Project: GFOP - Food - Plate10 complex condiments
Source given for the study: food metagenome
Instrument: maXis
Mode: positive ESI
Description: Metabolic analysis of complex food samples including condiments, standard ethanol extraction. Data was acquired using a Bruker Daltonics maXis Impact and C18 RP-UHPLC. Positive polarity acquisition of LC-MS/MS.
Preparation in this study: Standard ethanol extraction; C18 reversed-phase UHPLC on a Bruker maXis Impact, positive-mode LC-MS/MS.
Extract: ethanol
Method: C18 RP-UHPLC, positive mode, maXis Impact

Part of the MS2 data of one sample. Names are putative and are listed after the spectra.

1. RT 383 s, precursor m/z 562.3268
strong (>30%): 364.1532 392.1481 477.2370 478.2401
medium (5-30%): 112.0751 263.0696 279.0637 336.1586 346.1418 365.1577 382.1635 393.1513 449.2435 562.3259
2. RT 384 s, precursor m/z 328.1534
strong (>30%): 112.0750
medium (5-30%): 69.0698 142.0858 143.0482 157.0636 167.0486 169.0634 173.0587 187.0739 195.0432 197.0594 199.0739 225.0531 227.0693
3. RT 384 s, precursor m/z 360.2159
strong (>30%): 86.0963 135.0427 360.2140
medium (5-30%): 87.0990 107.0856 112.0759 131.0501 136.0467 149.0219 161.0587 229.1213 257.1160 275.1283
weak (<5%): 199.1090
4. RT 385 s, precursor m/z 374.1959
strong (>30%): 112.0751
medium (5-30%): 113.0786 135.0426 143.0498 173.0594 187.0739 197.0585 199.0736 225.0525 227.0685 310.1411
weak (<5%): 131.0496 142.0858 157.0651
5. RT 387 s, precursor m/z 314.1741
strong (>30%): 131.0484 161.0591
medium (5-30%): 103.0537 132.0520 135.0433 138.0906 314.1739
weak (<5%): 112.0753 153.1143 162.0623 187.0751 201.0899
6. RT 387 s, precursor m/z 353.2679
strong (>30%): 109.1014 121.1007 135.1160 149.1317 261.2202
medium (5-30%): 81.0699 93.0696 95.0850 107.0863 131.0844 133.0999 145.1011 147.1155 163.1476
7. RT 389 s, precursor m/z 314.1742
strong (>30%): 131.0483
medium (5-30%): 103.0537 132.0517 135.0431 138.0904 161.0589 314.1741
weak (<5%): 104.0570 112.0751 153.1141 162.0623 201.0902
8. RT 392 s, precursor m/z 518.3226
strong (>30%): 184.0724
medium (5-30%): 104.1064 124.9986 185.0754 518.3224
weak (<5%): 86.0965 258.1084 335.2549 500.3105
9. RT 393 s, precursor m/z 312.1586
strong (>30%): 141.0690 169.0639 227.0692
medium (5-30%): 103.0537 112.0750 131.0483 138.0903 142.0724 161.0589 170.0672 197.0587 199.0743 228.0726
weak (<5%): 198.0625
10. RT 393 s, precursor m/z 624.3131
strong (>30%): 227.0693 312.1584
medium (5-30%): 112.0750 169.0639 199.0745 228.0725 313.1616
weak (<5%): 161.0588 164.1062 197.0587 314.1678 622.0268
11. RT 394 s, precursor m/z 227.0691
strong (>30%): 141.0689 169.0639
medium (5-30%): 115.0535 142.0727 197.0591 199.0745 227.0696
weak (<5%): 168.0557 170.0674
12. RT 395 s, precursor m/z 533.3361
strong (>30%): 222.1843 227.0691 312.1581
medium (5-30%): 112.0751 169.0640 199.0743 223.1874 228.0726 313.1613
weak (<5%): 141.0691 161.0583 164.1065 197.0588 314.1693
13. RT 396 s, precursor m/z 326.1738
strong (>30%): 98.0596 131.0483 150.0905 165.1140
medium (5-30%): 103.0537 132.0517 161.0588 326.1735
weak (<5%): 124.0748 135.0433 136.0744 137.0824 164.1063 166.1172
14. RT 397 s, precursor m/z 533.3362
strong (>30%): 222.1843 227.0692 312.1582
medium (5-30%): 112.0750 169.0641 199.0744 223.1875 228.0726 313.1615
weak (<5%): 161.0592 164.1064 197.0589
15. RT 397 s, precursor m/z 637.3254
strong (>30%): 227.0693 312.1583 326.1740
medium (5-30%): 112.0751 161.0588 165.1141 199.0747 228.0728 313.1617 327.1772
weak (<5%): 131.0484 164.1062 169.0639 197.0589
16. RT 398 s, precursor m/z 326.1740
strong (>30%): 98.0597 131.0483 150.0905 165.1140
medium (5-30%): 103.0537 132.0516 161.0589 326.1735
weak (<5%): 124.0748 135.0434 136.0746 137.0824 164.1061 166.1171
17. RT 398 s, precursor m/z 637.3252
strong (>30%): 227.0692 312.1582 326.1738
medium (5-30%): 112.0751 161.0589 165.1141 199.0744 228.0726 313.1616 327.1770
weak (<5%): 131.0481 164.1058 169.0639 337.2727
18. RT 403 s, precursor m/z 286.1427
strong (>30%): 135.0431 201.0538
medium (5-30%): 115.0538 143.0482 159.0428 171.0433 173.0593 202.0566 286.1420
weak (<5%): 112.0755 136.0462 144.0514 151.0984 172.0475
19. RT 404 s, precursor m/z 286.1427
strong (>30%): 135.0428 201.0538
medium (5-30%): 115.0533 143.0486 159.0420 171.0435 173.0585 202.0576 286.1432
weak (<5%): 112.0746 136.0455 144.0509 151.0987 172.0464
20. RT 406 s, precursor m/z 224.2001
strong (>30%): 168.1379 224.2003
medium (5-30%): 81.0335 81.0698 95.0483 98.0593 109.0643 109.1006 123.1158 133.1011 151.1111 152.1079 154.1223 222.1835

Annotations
1 (562.3268): No confident match or formula.
2 (328.1534): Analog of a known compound (O=C(C1OC1C=Cc1ccc2c(c1)OCO2)N1CCCCC1); mass difference +26.0157, +C2H2. 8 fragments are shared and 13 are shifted. That gives C19H21NO4 ([M+H]+). The link is tentative.
Peaks: m/z 112.0750 C6H10NO+; m/z 142.0858 C7H12NO2+; m/z 143.0482 C10H7O+; m/z 157.0636 C11H9O+; m/z 167.0486 C12H7O+; m/z 169.0634 C12H9O+; m/z 173.0587 C11H9O2+; m/z 187.0739 C12H11O2+; m/z 195.0432 C13H7O2+; m/z 197.0594 C13H9O2+; m/z 199.0739 C13H11O2+; m/z 225.0531 C14H9O3+; m/z 227.0693 C14H11O3+
3 (360.2159): Ion formula C21H30NO4+; adduct and structure open. Class: Benzodioxoles.
Peaks: m/z 86.0963 C5H12N+; m/z 107.0856 C8H11+; m/z 112.0759 C6H10NO+; m/z 149.0219 C8H5O3+; m/z 161.0587 C10H9O2+; m/z 229.1213 C15H17O2+; m/z 257.1160 C16H17O3+; m/z 360.2140 C21H30NO4+ (precursor)
4 (374.1959): Unassigned.
5 (314.1741): Ion formula C19H24NO3+; adduct and structure open.
Peaks: m/z 103.0537 C8H7+; m/z 131.0484 C9H7O+; m/z 138.0906 C8H12NO+; m/z 161.0591 C10H9O2+; m/z 314.1739 C19H24NO3+ (precursor)
6 (353.2679): Ion formula C21H37O4+; adduct and structure open.
Peaks: m/z 81.0699 C6H9+; m/z 93.0696 C7H9+; m/z 95.0850 C7H11+; m/z 109.1014 C8H13+; m/z 121.1007 C9H13+; m/z 131.0844 C10H11+; m/z 133.0999 C10H13+; m/z 135.1160 C10H15+; m/z 145.1011 C11H13+; m/z 147.1155 C11H15+; m/z 149.1317 C11H17+; m/z 163.1476 C12H19+; m/z 261.2202 C18H29O+
7 (314.1742): Ion formula C19H24NO3+; adduct and structure open. Class: Benzodioxoles.
Peaks: m/z 103.0537 C8H7+; m/z 131.0483 C9H7O+; m/z 138.0904 C8H12NO+; m/z 161.0589 C10H9O2+; m/z 314.1741 C19H24NO3+ (precursor)
8 (518.3226): [M+H]+ of LPC 18:3, C26H48NO7P (rule-based lipid annotation).
Peaks: m/z 104.1064 C5H14NO+; m/z 124.9986 C2H6O4P+; m/z 184.0724 C5H15NO4P+; m/z 500.3105 C26H47NO6P+; m/z 518.3224 C26H49NO7P+ (precursor)
9 (312.1586): Ion formula C19H22NO3+; adduct and structure open.
Peaks: m/z 103.0537 C8H7+; m/z 112.0750 C6H10NO+; m/z 131.0483 C9H7O+; m/z 138.0903 C8H12NO+; m/z 141.0690 C11H9+; m/z 161.0589 C10H9O2+; m/z 169.0639 C12H9O+; m/z 197.0587 C13H9O2+; m/z 199.0743 C13H11O2+; m/z 227.0692 C14H11O3+
10 (624.3131): Unassigned.
11 (227.0691): Ion formula C14H11O3+; adduct and structure open.
Peaks: m/z 115.0535 C9H7+; m/z 141.0689 C11H9+; m/z 169.0639 C12H9O+; m/z 197.0591 C13H9O2+; m/z 199.0745 C13H11O2+; m/z 227.0696 C14H11O3+ (precursor)
12 (533.3361): Unassigned.
13 (326.1738): Ion formula C20H24NO3+; adduct and structure open. Class: Benzodioxoles.
Peaks: m/z 98.0596 C5H8NO+; m/z 103.0537 C8H7+; m/z 124.0748 C7H10NO+; m/z 131.0483 C9H7O+; m/z 150.0905 C9H12NO+; m/z 161.0588 C10H9O2+; m/z 165.1140 C10H15NO+•; m/z 326.1735 C20H24NO3+ (precursor)
14 (533.3362): Not annotated.
15 (637.3254): Unknown.
16 (326.1740): Ion formula C20H24NO3+; adduct and structure open. Class: Benzodioxoles.
Peaks: m/z 98.0597 C5H8NO+; m/z 103.0537 C8H7+; m/z 124.0748 C7H10NO+; m/z 131.0483 C9H7O+; m/z 150.0905 C9H12NO+; m/z 161.0589 C10H9O2+; m/z 164.1061 C10H14NO+; m/z 165.1140 C10H15NO+•; m/z 326.1735 C20H24NO3+ (precursor)
17 (637.3252): Unknown.
18 (286.1427): [M+H]+, C17H19NO3, O=C(C=CC=Cc1ccc2c(c1)OCO2)N1CCCCC1, Piperine [level 2].
Peaks: m/z 112.0755 C6H10NO+ from *C(=O)N1CCCCC1; m/z 115.0538 C9H7+; m/z 143.0482 C10H7O+; m/z 159.0428 C10H7O2+; m/z 171.0433 C11H7O2+; m/z 173.0593 C11H9O2+ from *C=CC=Cc1ccc2c(c1)OCO2; m/z 201.0538 C12H9O3+ from *C(=O)C=CC=Cc1ccc2c(c1)OCO2; m/z 286.1420 C17H20NO3+ (precursor)
19 (286.1427): Neutral formula C17H19NO3 ([M+H]+); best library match Piperine, SMILES O=C(C=CC=Cc1ccc2c(c1)OCO2)N1CCCCC1. Compound class: Alkaloids and derivatives.
Peaks: m/z 112.0746 C6H10NO+ from *C(=O)N1CCCCC1; m/z 115.0533 C9H7+; m/z 143.0486 C10H7O+; m/z 171.0435 C11H7O2+; m/z 173.0585 C11H9O2+ from *C=CC=Cc1ccc2c(c1)OCO2; m/z 201.0538 C12H9O3+ from *C(=O)C=CC=Cc1ccc2c(c1)OCO2; m/z 286.1432 C17H20NO3+ (precursor)
20 (224.2001): Ion formula C14H26NO+; adduct and structure open.
Peaks: m/z 81.0335 C5H5O+; m/z 81.0698 C6H9+; m/z 95.0483 C6H7O+; m/z 98.0593 C5H8NO+; m/z 109.0643 C7H9O+; m/z 109.1006 C8H13+; m/z 123.1158 C9H15+; m/z 151.1111 C10H15O+; m/z 154.1223 C9H16NO+; m/z 168.1379 C10H18NO+; m/z 224.2003 C14H26NO+ (precursor)
